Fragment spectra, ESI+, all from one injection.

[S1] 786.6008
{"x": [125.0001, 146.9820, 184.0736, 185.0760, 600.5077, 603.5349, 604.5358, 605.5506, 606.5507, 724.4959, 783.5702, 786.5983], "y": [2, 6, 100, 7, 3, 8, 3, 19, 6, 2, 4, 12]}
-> The ion is C44H85NO8P+. Class: Glycerophospholipids. Elutes at 788 s.
Peaks: 786.5983: C44H85NO8P+ precursor; 605.5506: C39H73O4+; 603.5349: C39H71O4+

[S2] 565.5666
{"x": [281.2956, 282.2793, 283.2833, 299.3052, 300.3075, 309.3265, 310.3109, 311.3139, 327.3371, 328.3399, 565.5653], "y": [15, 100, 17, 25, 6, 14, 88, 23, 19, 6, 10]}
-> Likely formula C36H72N2O2 ([M+H]+, ion C36H73N2O2+). Class: Fatty Acyls. Elutes at 785 s.
Peaks: 565.5653: C36H73N2O2+ precursor; 327.3371: C20H43N2O+; 310.3109: C20H40NO+; 309.3265: C20H41N2+; 299.3052: C18H39N2O+; 282.2793: C18H36NO+; 281.2956: C18H37N2+
Possible structures for C36H72N2O2 [M+H]+ (probability): N-[2-(hexadecanoylamino)ethyl]octadecanamide, CCCCCCCCCCCCCCCCCC(=O)NCCNC(=O)CCCCCCCCCCCCCCC (0.59); other (0.41)

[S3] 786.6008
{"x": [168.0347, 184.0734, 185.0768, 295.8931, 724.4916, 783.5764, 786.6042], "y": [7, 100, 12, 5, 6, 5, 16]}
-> phosphatidylcholine; PC 36:2; C44H84NO8P; [M+H]+. Elutes at 693 s.

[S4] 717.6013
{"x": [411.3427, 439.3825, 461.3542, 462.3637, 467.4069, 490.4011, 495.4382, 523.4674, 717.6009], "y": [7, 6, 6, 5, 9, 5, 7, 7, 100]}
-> Likely formula C43H82O6 ([M+Na]+, ion C43H82NaO6+). Class: Glycerolipids. Elutes at 740 s.
Peaks: 717.6009: C43H82NaO6+ precursor; 523.4674: C31H64NaO4+; 495.4382: C29H60NaO4+; 467.4069: C27H56NaO4+; 411.3427: C23H48NaO4+

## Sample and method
MS platform: maXis
Sample: method: C18 reverse phase, positive ESI, maXis Impact; run type: blank
Project: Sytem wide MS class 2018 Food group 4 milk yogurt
Keywords: yogurt, milk, food, GFOP
